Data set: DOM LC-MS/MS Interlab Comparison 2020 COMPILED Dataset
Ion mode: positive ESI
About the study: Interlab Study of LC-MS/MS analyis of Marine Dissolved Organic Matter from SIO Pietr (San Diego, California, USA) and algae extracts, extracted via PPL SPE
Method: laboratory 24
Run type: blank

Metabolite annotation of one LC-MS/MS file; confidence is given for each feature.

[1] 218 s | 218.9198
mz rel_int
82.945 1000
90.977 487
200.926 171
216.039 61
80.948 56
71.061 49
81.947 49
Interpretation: Not annotated.

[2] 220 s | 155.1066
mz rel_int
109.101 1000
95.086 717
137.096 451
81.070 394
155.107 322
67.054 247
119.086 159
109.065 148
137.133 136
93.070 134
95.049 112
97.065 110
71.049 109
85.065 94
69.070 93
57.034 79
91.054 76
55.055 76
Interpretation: C9H15O2+; most likely C9H14O2 as [M+H]+. No structure assigned.
Structure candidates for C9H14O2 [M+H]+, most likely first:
- 5-pent-1-enyloxolan-2-one, CCCC=CC1CCC(=O)O1 (0.18)
- something else (0.82)
Fragment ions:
- 155.107: precursor
- 137.096: C9H13O+ (H2O lost)
- 119.086: C9H11+ (2 H2O lost)
- 109.101: C8H13+ (CH2O2 lost)
- 109.065: C7H9O+ (C2H6O lost)
- 97.065: C6H9O+ (C3H6O lost)
- 95.086: C7H11+ (C2H4O2 lost)
- 95.049: C6H7O+ (C3H8O lost)
- 93.070: C7H9+ (C2H6O2 lost)
- 91.054: C7H7+ (C2H8O2 lost)
- 85.065: C5H9O+ (C4H6O lost)
- 81.070: C6H9+ (C3H6O2 lost)
- 71.049: C4H7O+ (C5H8O lost)
- 69.070: C5H9+ (C4H6O2 lost)
- 67.054: C5H7+ (C4H8O2 lost)
- 57.034: C3H5O+ (C6H10O lost)
- 55.055: C4H7+

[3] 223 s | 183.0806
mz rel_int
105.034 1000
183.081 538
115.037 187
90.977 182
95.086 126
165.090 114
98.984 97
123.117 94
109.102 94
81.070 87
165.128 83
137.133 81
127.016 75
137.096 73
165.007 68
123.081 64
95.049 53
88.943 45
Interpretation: C13H11O+; most likely C13H10O as [M+H]+. No structure assigned.
Structure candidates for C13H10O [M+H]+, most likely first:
- Benzophenone, O=C(c1ccccc1)c1ccccc1 (0.27)
- 1-phenylhepta-3,5-diyn-1-one, CC#CC#CCC(=O)c1ccccc1 (0.04)
- something else (0.69)
Fragment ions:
- 183.081: precursor
- 105.034: C7H5O+ (C6H6 lost)
- 95.049: C6H7O+ (C7H4 lost)

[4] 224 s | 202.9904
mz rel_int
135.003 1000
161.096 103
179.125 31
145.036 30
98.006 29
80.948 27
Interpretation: No confident match or formula.

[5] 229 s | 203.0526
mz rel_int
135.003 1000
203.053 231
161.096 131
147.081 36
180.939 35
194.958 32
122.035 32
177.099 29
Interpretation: Unknown.

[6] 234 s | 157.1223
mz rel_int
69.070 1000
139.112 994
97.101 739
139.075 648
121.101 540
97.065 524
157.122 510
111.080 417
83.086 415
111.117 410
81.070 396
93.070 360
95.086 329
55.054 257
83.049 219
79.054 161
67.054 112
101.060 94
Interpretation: C9H17O2+; most likely C9H16O2 as [M+H]+. No structure assigned.
Structure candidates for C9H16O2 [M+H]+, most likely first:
- Hept-trans-2-en-1-yl acetate, CCCCC=CCOC(C)=O (0.03)
- hex-2-en-1-yl propanoate, CCCC=CCOC(=O)CC (0.03)
- Delta-nonalactone, CCCCC1CCCC(=O)O1 (0.03)
- Allyl hexanoate, C=CCOC(=O)CCCCC (0.03)
- something else (0.88)
Fragment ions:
- 157.122: precursor
- 139.112: C9H15O+ (H2O lost)
- 121.101: C9H13+ (2 H2O lost)
- 111.117: C8H15+ (CH2O2 lost)
- 111.080: C7H11O+ (C2H6O lost)
- 101.060: C5H9O2+ (C4H8 lost)
- 97.101: C7H13+ (C2H4O2 lost)
- 97.065: C6H9O+ (C3H8O lost)
- 95.086: C7H11+ (C2H6O2 lost)
- 93.070: C7H9+ (C2H8O2 lost)
- 83.086: C6H11+ (C3H6O2 lost)
- 83.049: C5H7O+ (C4H10O lost)
- 81.070: C6H9+ (C3H8O2 lost)
- 79.054: C6H7+ (C3H10O2 lost)
- 69.070: C5H9+ (C4H8O2 lost)
- 67.054: C5H7+ (C4H10O2 lost)
- 55.054: C4H7+

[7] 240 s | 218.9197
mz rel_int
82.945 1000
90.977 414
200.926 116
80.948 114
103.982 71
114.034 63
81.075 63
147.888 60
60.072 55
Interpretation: Unassigned.

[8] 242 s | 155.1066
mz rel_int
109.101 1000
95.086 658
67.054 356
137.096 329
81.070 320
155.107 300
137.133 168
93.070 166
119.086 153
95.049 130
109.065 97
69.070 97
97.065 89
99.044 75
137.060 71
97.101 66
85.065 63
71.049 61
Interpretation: C9H15O2+; most likely C9H14O2 as [M+H]+. No structure assigned.
Structure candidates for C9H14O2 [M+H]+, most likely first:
- 5-pent-1-enyloxolan-2-one, CCCC=CC1CCC(=O)O1 (0.18)
- something else (0.82)
Fragment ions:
- 155.107: precursor
- 137.096: C9H13O+ (H2O lost)
- 119.086: C9H11+ (2 H2O lost)
- 109.101: C8H13+ (CH2O2 lost)
- 109.065: C7H9O+ (C2H6O lost)
- 99.044: C5H7O2+ (C4H8 lost)
- 97.101: C7H13+ (C2H2O2 lost)
- 97.065: C6H9O+ (C3H6O lost)
- 95.086: C7H11+ (C2H4O2 lost)
- 95.049: C6H7O+ (C3H8O lost)
- 93.070: C7H9+ (C2H6O2 lost)
- 85.065: C5H9O+ (C4H6O lost)
- 81.070: C6H9+ (C3H6O2 lost)
- 71.049: C4H7O+ (C5H8O lost)
- 69.070: C5H9+ (C4H6O2 lost)
- 67.054: C5H7+ (C4H8O2 lost)

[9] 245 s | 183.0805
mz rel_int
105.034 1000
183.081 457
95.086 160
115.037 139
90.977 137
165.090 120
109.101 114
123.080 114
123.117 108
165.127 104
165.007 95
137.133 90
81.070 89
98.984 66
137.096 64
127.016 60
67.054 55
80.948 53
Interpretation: C13H11O+; most likely C13H10O as [M+H]+. No structure assigned.
Structure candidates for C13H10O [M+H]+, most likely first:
- Benzophenone, O=C(c1ccccc1)c1ccccc1 (0.27)
- 1-phenylhepta-3,5-diyn-1-one, CC#CC#CCC(=O)c1ccccc1 (0.04)
- something else (0.69)
Fragment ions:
- 183.081: precursor
- 105.034: C7H5O+ (C6H6 lost)
- 67.054: C5H7+

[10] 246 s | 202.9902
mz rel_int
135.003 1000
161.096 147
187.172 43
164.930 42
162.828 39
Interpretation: Unassigned.

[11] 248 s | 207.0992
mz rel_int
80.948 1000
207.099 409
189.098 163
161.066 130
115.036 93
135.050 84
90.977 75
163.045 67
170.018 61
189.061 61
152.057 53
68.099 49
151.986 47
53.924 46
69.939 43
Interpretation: No confident match or formula.

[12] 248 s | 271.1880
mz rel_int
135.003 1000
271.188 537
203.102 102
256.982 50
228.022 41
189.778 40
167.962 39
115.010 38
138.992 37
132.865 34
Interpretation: No confident match or formula.

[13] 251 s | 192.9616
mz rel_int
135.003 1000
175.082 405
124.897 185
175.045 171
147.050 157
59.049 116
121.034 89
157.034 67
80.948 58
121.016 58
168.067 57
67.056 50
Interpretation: No confident match or formula.

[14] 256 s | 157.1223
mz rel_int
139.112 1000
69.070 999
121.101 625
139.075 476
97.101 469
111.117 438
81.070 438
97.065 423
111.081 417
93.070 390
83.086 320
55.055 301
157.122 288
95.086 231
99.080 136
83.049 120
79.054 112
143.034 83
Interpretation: C9H17O2+; most likely C9H16O2 as [M+H]+. No structure assigned.
Structure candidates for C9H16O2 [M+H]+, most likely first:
- Hept-trans-2-en-1-yl acetate, CCCCC=CCOC(C)=O (0.03)
- hex-2-en-1-yl propanoate, CCCC=CCOC(=O)CC (0.03)
- Delta-nonalactone, CCCCC1CCCC(=O)O1 (0.03)
- Allyl hexanoate, C=CCOC(=O)CCCCC (0.03)
- something else (0.88)
Fragment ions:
- 157.122: precursor
- 139.112: C9H15O+ (H2O lost)
- 121.101: C9H13+ (2 H2O lost)
- 111.117: C8H15+ (CH2O2 lost)
- 111.081: C7H11O+ (C2H6O lost)
- 99.080: C6H11O+ (C3H6O lost)
- 97.101: C7H13+ (C2H4O2 lost)
- 97.065: C6H9O+ (C3H8O lost)
- 95.086: C7H11+ (C2H6O2 lost)
- 93.070: C7H9+ (C2H8O2 lost)
- 83.086: C6H11+ (C3H6O2 lost)
- 83.049: C5H7O+ (C4H10O lost)
- 81.070: C6H9+ (C3H8O2 lost)
- 79.054: C6H7+ (C3H10O2 lost)
- 69.070: C5H9+ (C4H8O2 lost)
- 55.055: C4H7+

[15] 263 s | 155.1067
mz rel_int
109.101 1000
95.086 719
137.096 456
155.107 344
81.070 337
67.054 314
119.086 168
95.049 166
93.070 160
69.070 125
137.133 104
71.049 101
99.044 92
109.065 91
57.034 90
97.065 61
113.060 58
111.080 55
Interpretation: C9H15O2+; most likely C9H14O2 as [M+H]+. No structure assigned.
Structure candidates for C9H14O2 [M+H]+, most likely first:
- 5-pent-1-enyloxolan-2-one, CCCC=CC1CCC(=O)O1 (0.18)
- something else (0.82)
Fragment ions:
- 155.107: precursor
- 137.096: C9H13O+ (H2O lost)
- 119.086: C9H11+ (2 H2O lost)
- 113.060: C6H9O2+ (C3H6 lost)
- 111.080: C7H11O+ (C2H4O lost)
- 109.101: C8H13+ (CH2O2 lost)
- 109.065: C7H9O+ (C2H6O lost)
- 99.044: C5H7O2+ (C4H8 lost)
- 97.065: C6H9O+ (C3H6O lost)
- 95.086: C7H11+ (C2H4O2 lost)
- 95.049: C6H7O+ (C3H8O lost)
- 93.070: C7H9+ (C2H6O2 lost)
- 81.070: C6H9+ (C3H6O2 lost)
- 71.049: C4H7O+ (C5H8O lost)
- 69.070: C5H9+ (C4H6O2 lost)
- 67.054: C5H7+ (C4H8O2 lost)
- 57.034: C3H5O+ (C6H10O lost)

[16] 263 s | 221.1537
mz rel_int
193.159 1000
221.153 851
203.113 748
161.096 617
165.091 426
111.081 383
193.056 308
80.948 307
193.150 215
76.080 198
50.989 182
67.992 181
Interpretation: Composition C14H21O2+; not identified further.
Structure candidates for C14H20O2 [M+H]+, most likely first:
- CC(C)(C)C1=CC(=O)C(C(C)(C)C)=CC1=O (0.18)
- 2,6-Di-tert-butyl-1,4-benzoquinone, CC(C)(C)C1=CC(=O)C=C(C(C)(C)C)C1=O (0.07)
- 3,5-Di-tert-butyl-o-benzoquinone, CC(C)(C)C1=CC(=O)C(=O)C(C(C)(C)C)=C1 (0.06)
- something else (0.69)
Fragment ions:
- 221.153: precursor
- 193.159: C13H21O+ (CO lost)
- 165.091: C10H13O2+ (C4H8 lost)
- 161.096: C11H13O+ (C3H8O lost)
- 111.081: C7H11O+

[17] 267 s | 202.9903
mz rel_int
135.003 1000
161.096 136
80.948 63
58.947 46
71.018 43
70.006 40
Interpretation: Unknown.

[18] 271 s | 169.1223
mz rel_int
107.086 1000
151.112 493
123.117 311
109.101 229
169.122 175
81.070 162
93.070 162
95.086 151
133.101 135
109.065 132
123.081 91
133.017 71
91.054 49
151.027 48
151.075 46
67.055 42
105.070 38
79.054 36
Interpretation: C10H17O2+; most likely C10H16O2 as [M+H]+. No structure assigned.
Fragment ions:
- 169.122: precursor
- 151.112: C10H15O+ (H2O lost)
- 133.101: C10H13+ (2 H2O lost)
- 123.117: C9H15+ (CH2O2 lost)
- 123.081: C8H11O+ (C2H6O lost)
- 109.101: C8H13+ (C2H4O2 lost)
- 109.065: C7H9O+ (C3H8O lost)
- 107.086: C8H11+ (C2H6O2 lost)
- 95.086: C7H11+ (C3H6O2 lost)
- 93.070: C7H9+ (C3H8O2 lost)
- 91.054: C7H7+ (C3H10O2 lost)
- 81.070: C6H9+ (C4H8O2 lost)
- 67.055: C5H7+

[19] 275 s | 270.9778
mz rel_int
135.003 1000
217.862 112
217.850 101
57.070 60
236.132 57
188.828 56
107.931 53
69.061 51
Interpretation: Unknown.

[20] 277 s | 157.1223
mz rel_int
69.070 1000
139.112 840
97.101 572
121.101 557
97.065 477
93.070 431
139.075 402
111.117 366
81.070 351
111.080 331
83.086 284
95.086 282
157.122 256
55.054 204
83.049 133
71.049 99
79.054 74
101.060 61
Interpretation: C9H17O2+; most likely C9H16O2 as [M+H]+. No structure assigned. Class: Lactones.
Structure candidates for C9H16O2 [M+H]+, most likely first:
- Hept-trans-2-en-1-yl acetate, CCCCC=CCOC(C)=O (0.03)
- hex-2-en-1-yl propanoate, CCCC=CCOC(=O)CC (0.03)
- Delta-nonalactone, CCCCC1CCCC(=O)O1 (0.03)
- Allyl hexanoate, C=CCOC(=O)CCCCC (0.03)
- something else (0.88)
Fragment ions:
- 157.122: precursor
- 139.112: C9H15O+ (H2O lost)
- 121.101: C9H13+ (2 H2O lost)
- 111.117: C8H15+ (CH2O2 lost)
- 111.080: C7H11O+ (C2H6O lost)
- 101.060: C5H9O2+ (C4H8 lost)
- 97.101: C7H13+ (C2H4O2 lost)
- 97.065: C6H9O+ (C3H8O lost)
- 95.086: C7H11+ (C2H6O2 lost)
- 93.070: C7H9+ (C2H8O2 lost)
- 83.086: C6H11+ (C3H6O2 lost)
- 83.049: C5H7O+ (C4H10O lost)
- 81.070: C6H9+ (C3H8O2 lost)
- 79.054: C6H7+ (C3H10O2 lost)
- 71.049: C4H7O+ (C5H10O lost)
- 69.070: C5H9+ (C4H8O2 lost)
- 55.054: C4H7+

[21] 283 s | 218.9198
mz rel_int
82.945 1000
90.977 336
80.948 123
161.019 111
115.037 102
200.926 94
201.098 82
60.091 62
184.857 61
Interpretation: No annotation.

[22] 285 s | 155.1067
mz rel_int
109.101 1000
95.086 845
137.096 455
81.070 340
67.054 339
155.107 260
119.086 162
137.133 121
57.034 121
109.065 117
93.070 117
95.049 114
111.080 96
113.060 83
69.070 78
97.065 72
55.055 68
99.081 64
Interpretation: C9H15O2+; most likely C9H14O2 as [M+H]+. No structure assigned.
Structure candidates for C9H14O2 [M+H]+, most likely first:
- 5-pent-1-enyloxolan-2-one, CCCC=CC1CCC(=O)O1 (0.18)
- something else (0.82)
Fragment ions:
- 155.107: precursor
- 137.096: C9H13O+ (H2O lost)
- 119.086: C9H11+ (2 H2O lost)
- 113.060: C6H9O2+ (C3H6 lost)
- 111.080: C7H11O+ (C2H4O lost)
- 109.101: C8H13+ (CH2O2 lost)
- 109.065: C7H9O+ (C2H6O lost)
- 99.081: C6H11O+ (C3H4O lost)
- 97.065: C6H9O+ (C3H6O lost)
- 95.086: C7H11+ (C2H4O2 lost)
- 95.049: C6H7O+ (C3H8O lost)
- 93.070: C7H9+ (C2H6O2 lost)
- 81.070: C6H9+ (C3H6O2 lost)
- 69.070: C5H9+ (C4H6O2 lost)
- 67.054: C5H7+ (C4H8O2 lost)
- 57.034: C3H5O+ (C6H10O lost)
- 55.055: C4H7+

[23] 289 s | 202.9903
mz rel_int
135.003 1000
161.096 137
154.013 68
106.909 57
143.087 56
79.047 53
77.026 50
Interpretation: Unknown.

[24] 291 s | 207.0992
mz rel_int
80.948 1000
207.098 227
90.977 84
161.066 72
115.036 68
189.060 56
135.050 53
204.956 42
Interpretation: Unknown.

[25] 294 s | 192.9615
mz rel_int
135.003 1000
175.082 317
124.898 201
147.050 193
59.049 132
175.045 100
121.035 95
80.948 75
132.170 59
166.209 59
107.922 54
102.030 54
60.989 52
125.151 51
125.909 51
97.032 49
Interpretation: Unassigned.

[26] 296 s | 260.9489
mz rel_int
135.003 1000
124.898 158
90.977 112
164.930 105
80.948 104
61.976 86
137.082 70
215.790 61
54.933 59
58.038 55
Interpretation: No confident match or formula.

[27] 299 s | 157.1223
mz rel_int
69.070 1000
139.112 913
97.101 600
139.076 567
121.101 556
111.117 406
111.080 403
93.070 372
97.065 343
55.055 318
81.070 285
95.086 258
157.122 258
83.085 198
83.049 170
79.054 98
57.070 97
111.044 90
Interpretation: C9H17O2+; most likely C9H16O2 as [M+H]+. No structure assigned. Class: Lactones.
Structure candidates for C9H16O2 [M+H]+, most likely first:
- Hept-trans-2-en-1-yl acetate, CCCCC=CCOC(C)=O (0.03)
- hex-2-en-1-yl propanoate, CCCC=CCOC(=O)CC (0.03)
- Delta-nonalactone, CCCCC1CCCC(=O)O1 (0.03)
- Allyl hexanoate, C=CCOC(=O)CCCCC (0.03)
- something else (0.88)
Fragment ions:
- 157.122: precursor
- 139.112: C9H15O+ (H2O lost)
- 121.101: C9H13+ (2 H2O lost)
- 111.117: C8H15+ (CH2O2 lost)
- 111.080: C7H11O+ (C2H6O lost)
- 97.101: C7H13+ (C2H4O2 lost)
- 97.065: C6H9O+ (C3H8O lost)
- 95.086: C7H11+ (C2H6O2 lost)
- 93.070: C7H9+ (C2H8O2 lost)
- 83.085: C6H11+ (C3H6O2 lost)
- 83.049: C5H7O+ (C4H10O lost)
- 81.070: C6H9+ (C3H8O2 lost)
- 79.054: C6H7+ (C3H10O2 lost)
- 69.070: C5H9+ (C4H8O2 lost)
- 57.070: C4H9+
- 55.055: C4H7+

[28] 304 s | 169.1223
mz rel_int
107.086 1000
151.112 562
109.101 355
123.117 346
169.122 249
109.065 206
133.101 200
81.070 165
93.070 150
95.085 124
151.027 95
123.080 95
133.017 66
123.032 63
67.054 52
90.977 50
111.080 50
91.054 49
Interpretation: C10H17O2+; most likely C10H16O2 as [M+H]+. No structure assigned.
Fragment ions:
- 169.122: precursor
- 151.112: C10H15O+ (H2O lost)
- 133.101: C10H13+ (2 H2O lost)
- 123.117: C9H15+ (CH2O2 lost)
- 123.080: C8H11O+ (C2H6O lost)
- 111.080: C7H11O+ (C3H6O lost)
- 109.101: C8H13+ (C2H4O2 lost)
- 109.065: C7H9O+ (C3H8O lost)
- 107.086: C8H11+ (C2H6O2 lost)
- 95.085: C7H11+ (C3H6O2 lost)
- 93.070: C7H9+ (C3H8O2 lost)
- 91.054: C7H7+ (C3H10O2 lost)
- 81.070: C6H9+ (C4H8O2 lost)
- 67.054: C5H7+

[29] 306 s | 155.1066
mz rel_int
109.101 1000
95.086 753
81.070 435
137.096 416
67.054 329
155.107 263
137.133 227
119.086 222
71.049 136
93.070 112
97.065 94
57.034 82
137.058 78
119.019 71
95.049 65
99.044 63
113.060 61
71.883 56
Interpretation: C9H15O2+; most likely C9H14O2 as [M+H]+. No structure assigned.
Structure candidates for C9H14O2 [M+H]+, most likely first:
- 5-pent-1-enyloxolan-2-one, CCCC=CC1CCC(=O)O1 (0.17)
- something else (0.83)
Fragment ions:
- 155.107: precursor
- 137.096: C9H13O+ (H2O lost)
- 119.086: C9H11+ (2 H2O lost)
- 113.060: C6H9O2+ (C3H6 lost)
- 109.101: C8H13+ (CH2O2 lost)
- 99.044: C5H7O2+ (C4H8 lost)
- 97.065: C6H9O+ (C3H6O lost)
- 95.086: C7H11+ (C2H4O2 lost)
- 95.049: C6H7O+ (C3H8O lost)
- 93.070: C7H9+ (C2H6O2 lost)
- 81.070: C6H9+ (C3H6O2 lost)
- 71.049: C4H7O+ (C5H8O lost)
- 67.054: C5H7+ (C4H8O2 lost)
- 57.034: C3H5O+ (C6H10O lost)
